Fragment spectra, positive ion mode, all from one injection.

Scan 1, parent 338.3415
	pic 55.0550 / 10 C4H7+
	pic 57.0707 / 13 C4H9+
	pic 67.0549 / 14 C5H7+
	pic 69.0706 / 37 C5H9+
	pic 71.0862 / 15 C5H11+
	pic 81.0704 / 23 C6H9+
	pic 83.0861 / 30 C6H11+
	pic 93.0704 / 12 C7H9+
	pic 95.0860 / 20 C7H11+
	pic 97.1016 / 24 C7H13+
	pic 107.0857 / 10 C8H11+
	pic 109.1013 / 11 C8H13+
	pic 111.1168 / 11 C8H15+
	pic 114.0915 / 10 C6H12NO+
	pic 121.1011 / 13 C9H13+
	pic 135.1168 / 14 C10H15+
	pic 321.3149 / 18
	pic 338.3412 / 100 C22H44NO+ (precursor)
Interpretation: Lipid FA 22:1 amide (C22H43NO, [M+H]+), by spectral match. Belongs to fatty acid amide. RT = 17.3 min

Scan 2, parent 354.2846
	pic 59.0500 / 23 C3H7O+
	pic 87.0446 / 11 C4H7O2+
	pic 103.0757 / 100 C5H11O2+
	pic 119.0706 / 4 C5H11O3+
	pic 175.1328 / 8 C9H19O3+
Interpretation: Likely formula C17H36O6 ([M+NH4]+, ion C17H40NO6+). Class: Organooxygen compounds. Estimated probability 0.95. RT = 17.3 min.
Chance of each structure for C17H36O6 [M+NH4]+: CCCCOCCOCCOCOCCOCCOCCCC 42%; none of these 58%

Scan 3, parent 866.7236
	pic 67.0549 / 81 C5H7+
	pic 69.0706 / 39 C5H9+
	pic 71.0862 / 20 C5H11+
	pic 79.0549 / 49 C6H7+
	pic 81.0705 / 100 C6H9+
	pic 83.0861 / 32 C6H11+
	pic 91.0547 / 27 C7H7+
	pic 93.0703 / 53 C7H9+
	pic 95.0860 / 84 C7H11+
	pic 107.0858 / 32 C8H11+
	pic 109.1015 / 40 C8H13+
	pic 121.1013 / 41 C9H13+
	pic 133.1012 / 20 C10H13+
	pic 135.1168 / 30 C10H15+
	pic 569.4562 / 29 C37H61O4+
	pic 571.4716 / 69
	pic 592.5008 / 25
	pic 597.4868 / 20
Interpretation: triacylglycerol; TG 52:7; C55H92O6; [M+NH4]+. Sum composition; the individual chains are not resolved. RT = 17.3 min

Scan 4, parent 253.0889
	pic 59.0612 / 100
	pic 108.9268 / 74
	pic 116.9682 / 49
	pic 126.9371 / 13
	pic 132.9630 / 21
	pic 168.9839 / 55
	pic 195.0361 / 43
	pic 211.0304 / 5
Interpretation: Unknown. RT = 17.4 min

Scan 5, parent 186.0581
	pic 84.9602 / 2
	pic 88.0220 / 1 C3H6NS+ (C5H6O2 lost)
	pic 93.0577 / 4 C6H7N+•
	pic 106.0655 / 16 C7H8N+ (CH4O2S lost)
	pic 126.0916 / 2 C7H12NO+ (COS lost)
	pic 130.1589 / 1
	pic 168.0473 / 4 C8H10NOS+ (H2O lost)
	pic 186.0580 / 100 C8H12NO2S+ (precursor)
Interpretation: Best ion formula, uncertain: C8H12NO2S+. Estimated probability 0.62. RT = 17.4 min

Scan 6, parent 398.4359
	pic 57.0708 / 7 C4H9+
	pic 71.0862 / 7 C5H11+
	pic 72.0815 / 10 C4H10N+
	pic 92.0206 / 7
	pic 244.2633 / 100 C15H34NO+
	pic 245.2669 / 6
	pic 272.2941 / 16
	pic 273.2974 / 7
	pic 282.3155 / 11 C19H40N+
	pic 310.3463 / 6
	pic 328.3562 / 5
	pic 398.4352 / 22 C26H56NO+ (precursor)
Interpretation: Composition C26H56NO+; not identified further. Estimated probability 0.98. RT = 17.4 min

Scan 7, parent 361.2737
	pic 57.0342 / 16 C3H5O+
	pic 67.0550 / 54 C5H7+
	pic 69.0705 / 23 C5H9+
	pic 79.0549 / 49 C6H7+
	pic 81.0705 / 52 C6H9+
	pic 91.0547 / 55 C7H7+
	pic 93.0704 / 37 C7H9+
	pic 95.0859 / 39 C7H11+
	pic 105.0701 / 29 C8H9+
	pic 107.0858 / 20 C8H11+
	pic 117.0700 / 13 C9H9+
	pic 119.0856 / 39 C9H11+
	pic 121.1015 / 12 C9H13+
	pic 129.0550 / 18 C6H9O3+
	pic 131.0857 / 15 C10H11+
	pic 133.1010 / 23 C10H13+
	pic 203.1794 / 15 C15H23+
	pic 361.2733 / 100 C23H37O3+ (precursor)
Interpretation: Composition C23H37O3+; not identified further. Estimated probability 1.00. RT = 17.4 min

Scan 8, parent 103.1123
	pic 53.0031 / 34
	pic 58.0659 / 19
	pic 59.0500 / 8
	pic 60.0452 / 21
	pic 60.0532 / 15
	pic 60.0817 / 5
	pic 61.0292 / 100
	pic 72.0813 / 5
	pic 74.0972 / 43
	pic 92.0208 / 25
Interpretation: Unassigned. RT = 17.4 min

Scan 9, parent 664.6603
	pic 57.0707 / 12 C4H9+
	pic 69.0706 / 9 C5H9+
	pic 71.0861 / 7 C5H11+
	pic 82.0657 / 10 C5H8N+
	pic 95.0861 / 7 C7H11+
	pic 100.1124 / 12 C6H14N+
	pic 250.2526 / 21
	pic 252.2690 / 11 C17H34N+
	pic 264.2682 / 100
	pic 278.2843 / 8 C19H36N+
	pic 282.2791 / 9 C18H36NO+
	pic 324.3622 / 30
	pic 327.0783 / 9
	pic 383.1410 / 7
	pic 439.2035 / 10
	pic 495.2657 / 14
	pic 496.2709 / 12
	pic 646.6495 / 33 C43H84NO2+ (H2O lost)
Interpretation: Lipid: Cer 18:1;O2/25:0 (C43H85NO3, [M+H]+). RT = 17.4 min

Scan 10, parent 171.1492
	pic 55.0550 / 4 C4H7+
	pic 70.0658 / 5 C4H8N+
	pic 72.0451 / 54 C3H6NO+ (C6H13N lost)
	pic 83.0861 / 16 C6H11+ (C3H8N2O lost)
	pic 89.0715 / 73 C3H9N2O+ (C6H10 lost)
	pic 111.0920 / 19 C6H11N2+ (C3H8O lost)
	pic 112.1122 / 3 C7H14N+ (C2H5NO lost)
	pic 171.1490 / 100 C9H19N2O+ (precursor)
Interpretation: Likely formula C9H18N2O ([M+H]+, ion C9H19N2O+). Estimated probability 0.92. RT = 17.4 min.
Chance of each structure for C9H18N2O [M+H]+: 3-Cyclohexyl-1,1-dimethylurea, CN(C)C(=O)NC1CCCCC1 28%; none of these 72%

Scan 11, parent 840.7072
	pic 67.0549 / 80 C5H7+
	pic 69.0706 / 40 C5H9+
	pic 71.0862 / 27 C5H11+
	pic 79.0548 / 47 C6H7+
	pic 81.0704 / 100 C6H9+
	pic 83.0860 / 29 C6H11+
	pic 91.0547 / 42 C7H7+
	pic 93.0703 / 51 C7H9+
	pic 95.0859 / 92 C7H11+
	pic 105.0702 / 28 C8H9+
	pic 107.0858 / 27 C8H11+
	pic 109.1014 / 43 C8H13+
	pic 119.0857 / 32 C9H11+
	pic 121.1013 / 36 C9H13+
	pic 519.4406 / 41 C33H59O4+
	pic 543.4409 / 32 C35H59O4+
	pic 545.4562 / 26
	pic 547.4716 / 30
Interpretation: Lipid: TG 50:6 (C53H90O6, [M+NH4]+). RT = 17.4 min

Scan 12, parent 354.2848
	pic 59.0499 / 22 C3H7O+
	pic 87.0445 / 13 C4H7O2+
	pic 103.0757 / 100 C5H11O2+
	pic 175.1325 / 7 C9H19O3+
Interpretation: Likely formula C17H36O6 ([M+NH4]+, ion C17H40NO6+). Class: Organooxygen compounds. Estimated probability 0.95. RT = 17.5 min.
Chance of each structure for C17H36O6 [M+NH4]+: CCCCOCCOCCOCOCCOCCOCCCC 42%; none of these 58%

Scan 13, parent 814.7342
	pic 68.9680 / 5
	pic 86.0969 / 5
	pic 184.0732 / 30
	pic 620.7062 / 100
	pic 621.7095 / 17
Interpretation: Unassigned. RT = 17.5 min

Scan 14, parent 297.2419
	pic 67.0550 / 27 C5H7+
	pic 69.0706 / 25 C5H9+
	pic 71.0863 / 67 C5H11+
	pic 79.0548 / 15 C6H7+
	pic 81.0706 / 39 C6H9+
	pic 83.0861 / 17 C6H11+
	pic 92.0237 / 15
	pic 93.0703 / 21 C7H9+
	pic 95.0860 / 40 C7H11+
	pic 99.0810 / 50 C6H11O+
	pic 116.9680 / 14
	pic 123.0241 / 22
	pic 147.1168 / 42 C11H15+
	pic 153.1271 / 15 C10H17O+
	pic 165.1277 / 16 C11H17O+
	pic 183.1380 / 30 C11H19O2+
	pic 261.2218 / 16 C18H29O+ (2 H2O lost)
	pic 279.2319 / 100 C18H31O2+ (H2O lost)
Interpretation: Composition C18H33O3+; not identified further. Estimated probability 1.00. RT = 17.5 min

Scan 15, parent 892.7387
	pic 67.0549 / 86 C5H7+
	pic 69.0705 / 37 C5H9+
	pic 79.0548 / 50 C6H7+
	pic 81.0704 / 100 C6H9+
	pic 83.0860 / 28 C6H11+
	pic 91.0547 / 44 C7H7+
	pic 93.0703 / 65 C7H9+
	pic 95.0859 / 81 C7H11+
	pic 105.0701 / 30 C8H9+
	pic 107.0858 / 33 C8H11+
	pic 109.1015 / 35 C8H13+
	pic 119.0856 / 27 C9H11+
	pic 121.1012 / 40 C9H13+
	pic 135.1167 / 28 C10H15+
	pic 571.4710 / 30
	pic 573.4868 / 39
	pic 595.4711 / 23
	pic 597.4877 / 38 C39H65O4+
Interpretation: Level 3: TG 54:8 | C57H94O6 | [M+NH4]+. RT = 17.5 min

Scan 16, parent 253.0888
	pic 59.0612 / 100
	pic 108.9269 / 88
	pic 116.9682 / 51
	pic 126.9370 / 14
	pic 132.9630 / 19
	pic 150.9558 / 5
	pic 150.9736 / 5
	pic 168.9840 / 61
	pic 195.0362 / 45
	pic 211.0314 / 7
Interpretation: Not annotated. RT = 17.5 min

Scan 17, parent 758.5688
	pic 86.0970 / 18 C5H12N+
	pic 124.9998 / 9 C2H6O4P+
	pic 184.0732 / 100 C5H15NO4P+
	pic 324.3257 / 78
	pic 325.3302 / 6
	pic 337.2732 / 29
	pic 758.5651 / 11 C42H81NO8P+ (precursor)
Interpretation: [M+H]+ of PC 34:2, C42H80NO8P (rule-based lipid annotation). Sum composition; the individual chains are not resolved. RT = 17.5 min

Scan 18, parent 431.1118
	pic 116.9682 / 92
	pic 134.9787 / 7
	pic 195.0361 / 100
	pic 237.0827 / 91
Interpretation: No annotation. RT = 17.6 min

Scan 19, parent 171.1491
	pic 55.0549 / 4 C4H7+
	pic 70.0657 / 5 C4H8N+
	pic 72.0451 / 53 C3H6NO+ (C6H13N lost)
	pic 83.0861 / 14 C6H11+ (C3H8N2O lost)
	pic 89.0715 / 75 C3H9N2O+ (C6H10 lost)
	pic 92.0239 / 4
	pic 111.0919 / 17 C6H11N2+ (C3H8O lost)
	pic 171.1490 / 100 C9H19N2O+ (precursor)
Interpretation: Likely formula C9H18N2O ([M+H]+, ion C9H19N2O+). Estimated probability 0.92. RT = 17.6 min.
Chance of each structure for C9H18N2O [M+H]+: 3-Cyclohexyl-1,1-dimethylurea, CN(C)C(=O)NC1CCCCC1 28%; none of these 72%

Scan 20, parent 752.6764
	pic 57.0707 / 45 C4H9+
	pic 67.0550 / 52 C5H7+
	pic 69.0707 / 46 C5H9+
	pic 71.0862 / 42 C5H11+
	pic 81.0705 / 77 C6H9+
	pic 83.0861 / 44 C6H11+
	pic 85.1019 / 22 C6H13+
	pic 95.0860 / 100 C7H11+
	pic 97.1017 / 38 C7H13+
	pic 109.1015 / 60 C8H13+
	pic 121.1011 / 21 C9H13+
	pic 123.1168 / 31 C9H15+
	pic 481.4243 / 81
	pic 493.4246 / 44
	pic 507.4400 / 55
	pic 509.4573 / 27 C32H61O4+
	pic 521.4563 / 50 C33H61O4+
	pic 535.4716 / 30
Interpretation: triacylglycerol; TG 43:1; C46H86O6; [M+NH4]+. RT = 17.6 min

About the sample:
Species: Homo sapiens
Instrument: Q-Exactive MS
Study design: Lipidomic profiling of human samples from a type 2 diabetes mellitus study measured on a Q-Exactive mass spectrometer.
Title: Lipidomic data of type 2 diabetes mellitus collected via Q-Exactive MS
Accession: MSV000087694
